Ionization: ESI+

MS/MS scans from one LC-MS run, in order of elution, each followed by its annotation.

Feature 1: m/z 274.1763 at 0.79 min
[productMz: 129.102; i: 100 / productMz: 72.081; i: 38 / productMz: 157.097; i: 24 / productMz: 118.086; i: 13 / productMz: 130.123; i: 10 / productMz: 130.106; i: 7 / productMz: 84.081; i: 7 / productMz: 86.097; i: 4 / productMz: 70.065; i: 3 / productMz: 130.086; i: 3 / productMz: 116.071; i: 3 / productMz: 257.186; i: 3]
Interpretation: C12H24N3O4+; most likely C12H23N3O4 as [M+H]+. No structure assigned.
Chance of each structure for C12H23N3O4 [M+H]+: Gly-Val-Val, CC(C)C(NC(=O)C(NC(=O)CN)C(C)C)C(=O)O 0.45; Val-Gly-Val, CC(C)C(N)C(=O)NCC(=O)NC(C(=O)O)C(C)C 0.05; none of these 0.50
Peak formulas, by exact mass: 72.081 = C4H10N+; 84.081 = C5H10N+; 86.097 = C5H12N+; 118.086 = C5H12NO2+; 129.102 = C6H13N2O+; 130.123 = C7H16NO+; 157.097 = C7H13N2O2+

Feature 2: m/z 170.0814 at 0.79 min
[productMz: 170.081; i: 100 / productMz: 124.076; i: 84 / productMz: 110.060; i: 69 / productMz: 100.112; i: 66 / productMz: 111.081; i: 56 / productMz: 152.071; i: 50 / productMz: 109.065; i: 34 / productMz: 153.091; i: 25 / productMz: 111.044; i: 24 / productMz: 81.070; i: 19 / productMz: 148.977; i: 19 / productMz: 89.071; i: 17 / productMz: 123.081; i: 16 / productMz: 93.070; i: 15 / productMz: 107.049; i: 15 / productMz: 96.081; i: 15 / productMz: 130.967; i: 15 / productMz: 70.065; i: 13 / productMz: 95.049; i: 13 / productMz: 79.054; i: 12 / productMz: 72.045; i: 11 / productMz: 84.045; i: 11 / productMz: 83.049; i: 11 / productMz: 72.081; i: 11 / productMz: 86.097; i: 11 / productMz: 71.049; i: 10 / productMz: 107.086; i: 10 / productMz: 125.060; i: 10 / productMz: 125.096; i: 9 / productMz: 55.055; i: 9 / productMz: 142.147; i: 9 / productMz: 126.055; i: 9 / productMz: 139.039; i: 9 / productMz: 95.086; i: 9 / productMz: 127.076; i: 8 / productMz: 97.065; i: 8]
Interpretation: Composition C8H12NO3+; not identified further.
Peak formulas, by exact mass: 55.055 = C4H7+; 70.065 = C4H8N+; 71.049 = C4H7O+ (C4H5NO2 lost); 72.045 = C3H6NO+ (C5H6O2 lost); 72.081 = C4H10N+ (C4H2O3 lost); 79.054 = C6H7+ (C2H5NO3 lost); 81.070 = C6H9+ (C2H3NO3 lost); 83.049 = C5H7O+ (C3H5NO2 lost); 84.045 = C4H6NO+ (C4H6O2 lost); 86.097 = C5H12N+ (C3O3 lost); 93.070 = C7H9+ (CH3NO3 lost); 95.049 = C6H7O+ (C2H5NO2 lost); 95.086 = C7H11+ (CHNO3 lost); 96.081 = C6H10N+ (C2H2O3 lost); 97.065 = C6H9O+ (C2H3NO2 lost); 107.049 = C7H7O+ (CH5NO2 lost); 109.065 = C7H9O+ (CH3NO2 lost); 110.060 = C6H8NO+ (C2H4O2 lost); 111.044 = C6H7O2+ (C2H5NO lost); 111.081 = C7H11O+ (CHNO2 lost); 124.076 = C7H10NO+ (CH2O2 lost); 125.060 = C7H9O2+ (CH3NO lost); 126.055 = C6H8NO2+ (C2H4O lost); 127.076 = C7H11O2+ (HNCO lost); 139.039 = C7H7O3+ (CH5N lost); 152.071 = C8H10NO2+ (H2O lost); 170.081 = C8H12NO3+ (precursor)

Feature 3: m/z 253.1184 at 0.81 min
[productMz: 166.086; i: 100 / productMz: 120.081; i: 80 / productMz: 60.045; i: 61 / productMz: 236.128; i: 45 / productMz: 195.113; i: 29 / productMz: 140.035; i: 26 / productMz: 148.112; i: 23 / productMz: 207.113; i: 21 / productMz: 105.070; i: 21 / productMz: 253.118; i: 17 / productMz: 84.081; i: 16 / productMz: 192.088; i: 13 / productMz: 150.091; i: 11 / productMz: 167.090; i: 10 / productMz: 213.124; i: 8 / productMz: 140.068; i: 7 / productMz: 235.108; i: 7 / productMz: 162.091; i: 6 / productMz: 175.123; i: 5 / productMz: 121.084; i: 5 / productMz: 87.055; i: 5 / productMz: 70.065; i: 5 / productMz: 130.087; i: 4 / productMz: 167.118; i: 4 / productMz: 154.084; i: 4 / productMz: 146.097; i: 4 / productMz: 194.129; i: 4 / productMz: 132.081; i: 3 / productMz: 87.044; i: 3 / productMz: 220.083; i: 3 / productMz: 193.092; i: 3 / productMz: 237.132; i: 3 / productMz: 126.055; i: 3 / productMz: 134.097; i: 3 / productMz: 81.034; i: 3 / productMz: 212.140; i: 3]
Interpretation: Formula C12H16N2O4, ion [M+H]+. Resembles Ser-phe (NC(CO)C(=O)NC(Cc1ccccc1)C(=O)O) but not peak for peak; possibly an isomer. Compound class: Organic acids and derivatives / Carboxylic acids and derivatives.
Peak formulas, by exact mass: 60.045 = C2H6NO+; 70.065 = C4H8N+; 84.081 = C5H10N+; 87.055 = C3H7N2O+; 105.070 = C8H9+; 120.081 = C8H10N+; 130.087 = C6H12NO2+; 150.091 = C9H12NO+; 162.091 = C10H12NO+ (C2H5NO3 lost); 166.086 = C9H12NO2+ (C3H5NO2 lost); 195.113 = C10H15N2O2+ (C2H2O2 lost); 207.113 = C11H15N2O2+ (CH2O2 lost); 235.108 = C12H15N2O3+ (H2O lost); 253.118 = C12H17N2O4+ (precursor)

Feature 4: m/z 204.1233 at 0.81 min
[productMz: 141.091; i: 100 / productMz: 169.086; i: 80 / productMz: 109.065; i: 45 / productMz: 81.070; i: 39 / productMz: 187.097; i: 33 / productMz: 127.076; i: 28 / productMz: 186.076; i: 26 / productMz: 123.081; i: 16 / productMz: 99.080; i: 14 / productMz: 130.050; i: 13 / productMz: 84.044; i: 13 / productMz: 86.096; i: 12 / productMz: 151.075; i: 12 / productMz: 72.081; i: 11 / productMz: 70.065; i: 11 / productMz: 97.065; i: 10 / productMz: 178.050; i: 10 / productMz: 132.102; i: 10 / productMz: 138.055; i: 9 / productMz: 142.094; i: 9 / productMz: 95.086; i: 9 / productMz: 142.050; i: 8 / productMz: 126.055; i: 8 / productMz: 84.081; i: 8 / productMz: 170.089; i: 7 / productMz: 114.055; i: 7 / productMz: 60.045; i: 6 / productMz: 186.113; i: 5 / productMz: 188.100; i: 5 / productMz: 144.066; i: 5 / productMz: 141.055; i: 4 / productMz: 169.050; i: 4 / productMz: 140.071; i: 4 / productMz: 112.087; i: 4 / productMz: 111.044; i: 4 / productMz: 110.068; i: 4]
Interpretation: Composition C9H18NO4+; not identified further.
Peak formulas, by exact mass: 81.070 = C6H9+; 95.086 = C7H11+; 97.065 = C6H9O+; 99.080 = C6H11O+; 109.065 = C7H9O+ (C2H9NO3 lost); 111.044 = C6H7O2+ (C3H11NO2 lost); 123.081 = C8H11O+ (CH7NO3 lost); 127.076 = C7H11O2+ (C2H7NO2 lost); 141.055 = C7H9O3+ (C2H9NO lost); 141.091 = C8H13O2+ (CH5NO2 lost); 151.075 = C9H11O2+ (2 H2O + NH3 lost); 169.086 = C9H13O3+ (H2O + NH3 lost); 186.113 = C9H16NO3+ (H2O lost); 187.097 = C9H15O4+ (NH3 lost)

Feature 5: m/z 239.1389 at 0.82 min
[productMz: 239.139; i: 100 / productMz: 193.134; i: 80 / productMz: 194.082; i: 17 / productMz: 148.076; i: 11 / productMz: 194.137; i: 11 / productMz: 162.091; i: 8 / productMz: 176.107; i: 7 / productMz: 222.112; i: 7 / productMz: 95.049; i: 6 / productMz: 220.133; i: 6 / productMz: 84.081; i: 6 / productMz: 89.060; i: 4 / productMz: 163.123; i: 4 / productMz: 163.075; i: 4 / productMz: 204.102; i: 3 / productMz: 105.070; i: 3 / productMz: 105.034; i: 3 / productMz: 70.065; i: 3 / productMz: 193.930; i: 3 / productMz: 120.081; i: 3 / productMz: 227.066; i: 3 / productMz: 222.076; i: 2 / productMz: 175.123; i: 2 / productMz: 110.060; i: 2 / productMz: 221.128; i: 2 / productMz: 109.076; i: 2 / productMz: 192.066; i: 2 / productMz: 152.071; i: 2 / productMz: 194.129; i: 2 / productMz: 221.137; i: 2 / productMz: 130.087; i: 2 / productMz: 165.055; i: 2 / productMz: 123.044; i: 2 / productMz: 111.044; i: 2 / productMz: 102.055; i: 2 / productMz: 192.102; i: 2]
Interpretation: Composition C12H19N2O3+; not identified further.
Peak formulas, by exact mass: 84.081 = C5H10N+; 95.049 = C6H7O+; 148.076 = C9H10NO+ (C3H9NO2 lost); 162.091 = C10H12NO+ (C2H7NO2 lost); 163.075 = C10H11O2+ (C2H8N2O lost); 163.123 = C10H15N2+ (C2H4O3 lost); 176.107 = C11H14NO+ (CH5NO2 lost); 193.134 = C11H17N2O+ (CH2O2 lost); 194.082 = C10H12NO3+ (C2H7N lost); 204.102 = C12H14NO2+ (H2O + NH3 lost); 222.112 = C12H16NO3+ (NH3 lost); 239.139 = C12H19N2O3+ (precursor)

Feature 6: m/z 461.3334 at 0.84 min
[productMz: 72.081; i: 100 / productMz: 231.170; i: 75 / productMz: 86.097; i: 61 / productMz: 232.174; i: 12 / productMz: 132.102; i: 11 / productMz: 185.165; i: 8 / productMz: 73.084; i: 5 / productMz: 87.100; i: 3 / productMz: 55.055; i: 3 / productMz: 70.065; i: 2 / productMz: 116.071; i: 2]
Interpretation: Composition C22H45N4O6+; not identified further. Class: Carboxylic acids and derivatives.
Peak formulas, by exact mass: 72.081 = C4H10N+; 86.097 = C5H12N+; 132.102 = C6H14NO2+; 185.165 = C10H21N2O+; 231.170 = C11H23N2O3+

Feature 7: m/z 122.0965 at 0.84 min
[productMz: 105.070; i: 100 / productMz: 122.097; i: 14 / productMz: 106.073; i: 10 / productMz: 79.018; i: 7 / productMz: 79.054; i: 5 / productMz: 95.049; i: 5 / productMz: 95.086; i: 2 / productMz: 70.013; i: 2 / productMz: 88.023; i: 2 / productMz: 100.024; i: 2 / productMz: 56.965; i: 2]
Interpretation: Composition C8H12N+; not identified further.
Peak formulas, by exact mass: 79.054 = C6H7+ (C2H5N lost); 105.070 = C8H9+ (NH3 lost); 122.097 = C8H12N+ (precursor)

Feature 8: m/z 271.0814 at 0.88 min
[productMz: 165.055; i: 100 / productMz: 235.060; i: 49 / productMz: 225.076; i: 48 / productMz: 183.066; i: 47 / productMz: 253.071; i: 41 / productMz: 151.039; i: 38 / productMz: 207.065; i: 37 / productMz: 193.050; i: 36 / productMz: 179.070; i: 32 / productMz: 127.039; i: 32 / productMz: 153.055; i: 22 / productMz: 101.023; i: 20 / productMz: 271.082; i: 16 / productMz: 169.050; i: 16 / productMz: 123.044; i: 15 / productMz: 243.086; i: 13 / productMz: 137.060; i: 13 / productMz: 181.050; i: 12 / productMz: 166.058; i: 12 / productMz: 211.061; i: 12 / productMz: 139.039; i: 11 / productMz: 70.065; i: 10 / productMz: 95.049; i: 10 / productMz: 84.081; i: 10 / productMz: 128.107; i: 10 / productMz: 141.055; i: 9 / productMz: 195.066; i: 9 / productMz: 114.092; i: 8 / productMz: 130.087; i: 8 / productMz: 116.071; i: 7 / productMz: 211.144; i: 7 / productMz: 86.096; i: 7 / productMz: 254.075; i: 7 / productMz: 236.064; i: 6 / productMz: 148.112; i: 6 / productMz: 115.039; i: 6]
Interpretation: Precursor ion composition C12H15O7+; no structure assigned.
Peak formulas, by exact mass: 95.049 = C6H7O+; 101.023 = C4H5O3+; 115.039 = C5H7O3+; 123.044 = C7H7O2+; 127.039 = C6H7O3+; 137.060 = C8H9O2+; 139.039 = C7H7O3+; 141.055 = C7H9O3+; 151.039 = C8H7O3+; 153.055 = C8H9O3+; 165.055 = C9H9O3+; 169.050 = C8H9O4+; 179.070 = C10H11O3+ (C2H4O4 lost); 181.050 = C9H9O4+ (C3H6O3 lost); 183.066 = C9H11O4+ (C3H4O3 lost); 193.050 = C10H9O4+ (C2H6O3 lost); 195.066 = C10H11O4+ (C2H4O3 lost); 207.065 = C11H11O4+ (CH2O2 + H2O lost); 211.061 = C10H11O5+ (C2H4O2 lost); 225.076 = C11H13O5+ (CH2O2 lost); 235.060 = C12H11O5+ (2 H2O lost); 243.086 = C11H15O6+ (CO lost); 253.071 = C12H13O6+ (H2O lost); 271.082 = C12H15O7+ (precursor)

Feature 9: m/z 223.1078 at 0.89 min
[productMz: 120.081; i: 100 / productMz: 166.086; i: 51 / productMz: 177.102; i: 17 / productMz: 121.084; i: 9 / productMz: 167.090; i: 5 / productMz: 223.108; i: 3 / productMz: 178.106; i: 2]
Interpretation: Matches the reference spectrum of Glycyl-L-phenylalanine. Formula C11H14N2O3, ion [M+H]+, structure NCC(=O)NC(Cc1ccccc1)C(=O)O.
Peak formulas, by exact mass: 120.081 = C8H10N+ phenylalanine immonium; 166.086 = C9H12NO2+ from *NC(Cc1ccccc1)C(=O)O; 177.102 = C10H13N2O+ (CH2O2 lost); 223.108 = C11H15N2O3+ (precursor)

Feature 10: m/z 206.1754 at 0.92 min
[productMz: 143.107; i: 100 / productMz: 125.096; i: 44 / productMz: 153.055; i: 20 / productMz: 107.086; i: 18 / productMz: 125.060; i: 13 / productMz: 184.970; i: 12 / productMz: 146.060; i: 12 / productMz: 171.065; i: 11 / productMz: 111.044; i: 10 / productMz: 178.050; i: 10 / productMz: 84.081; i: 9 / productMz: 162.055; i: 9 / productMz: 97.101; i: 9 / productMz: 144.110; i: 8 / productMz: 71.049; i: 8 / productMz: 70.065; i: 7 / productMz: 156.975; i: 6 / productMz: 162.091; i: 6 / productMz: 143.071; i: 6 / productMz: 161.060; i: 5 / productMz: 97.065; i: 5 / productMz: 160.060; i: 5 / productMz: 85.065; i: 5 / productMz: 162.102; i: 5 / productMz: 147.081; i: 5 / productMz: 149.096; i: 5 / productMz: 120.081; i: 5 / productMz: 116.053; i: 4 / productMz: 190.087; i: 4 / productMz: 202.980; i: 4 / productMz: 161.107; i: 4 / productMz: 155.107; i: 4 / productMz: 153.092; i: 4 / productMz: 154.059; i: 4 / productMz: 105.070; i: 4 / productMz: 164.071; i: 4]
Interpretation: C10H24NO3+; most likely C10H20O3 as [M+NH4]+. No structure assigned.
Peak formulas, by exact mass: 71.049 = C4H7O+; 85.065 = C5H9O+; 97.065 = C6H9O+; 97.101 = C7H13+; 107.086 = C8H11+ (C2H13NO3 lost); 125.096 = C8H13O+ (C2H11NO2 lost); 143.107 = C8H15O2+ (C2H9NO lost)

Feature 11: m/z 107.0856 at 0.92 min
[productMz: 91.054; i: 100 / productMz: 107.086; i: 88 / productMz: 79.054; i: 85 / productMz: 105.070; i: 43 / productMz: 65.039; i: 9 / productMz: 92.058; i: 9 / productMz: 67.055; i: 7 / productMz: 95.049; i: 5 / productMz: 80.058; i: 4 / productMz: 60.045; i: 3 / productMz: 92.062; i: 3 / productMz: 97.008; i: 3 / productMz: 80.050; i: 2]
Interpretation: Composition C8H11+; not identified further.
Peak formulas, by exact mass: 65.039 = C5H5+ (C3H6 lost); 67.055 = C5H7+ (C3H4 lost); 79.054 = C6H7+ (C2H4 lost); 91.054 = C7H7+ (CH4 lost); 107.086 = C8H11+ (precursor)

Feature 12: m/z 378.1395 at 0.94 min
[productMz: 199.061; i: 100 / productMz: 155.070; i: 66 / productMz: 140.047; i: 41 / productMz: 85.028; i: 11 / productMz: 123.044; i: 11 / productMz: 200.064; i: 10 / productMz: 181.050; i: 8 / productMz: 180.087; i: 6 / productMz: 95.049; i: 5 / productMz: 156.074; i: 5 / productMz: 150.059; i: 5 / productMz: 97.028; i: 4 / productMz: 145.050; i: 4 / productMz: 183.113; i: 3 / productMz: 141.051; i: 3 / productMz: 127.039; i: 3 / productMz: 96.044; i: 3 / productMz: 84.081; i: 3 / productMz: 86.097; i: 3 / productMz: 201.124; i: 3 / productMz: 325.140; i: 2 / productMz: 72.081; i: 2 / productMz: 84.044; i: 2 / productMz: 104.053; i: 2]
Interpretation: [M+NH4]+ of C15H20O10: Glucosyringic acid, COc1cc(C(=O)O)cc(OC)c1OC1OC(CO)C(O)C(O)C1O, or an isomer much like it. Class: Tannins.
Chance of each structure for C15H20O10 [M+NH4]+: Glucosyringic acid, COc1cc(C(=O)O)cc(OC)c1OC1OC(CO)C(O)C(O)C1O 0.40; Benzoic acid + 1O, 2MeO, O-Hex, COc1cc(C(=O)OC2OC(CO)C(O)C(O)C2O)cc(OC)c1O 0.12; none of these 0.48
Peak formulas, by exact mass: 85.028 = C4H5O2+; 95.049 = C6H7O+; 97.028 = C5H5O2+; 123.044 = C7H7O2+; 140.047 = C7H8O3+•; 155.070 = C8H11O3+; 180.087 = C6H14NO5+; 181.050 = C9H9O4+; 199.061 = C9H11O5+
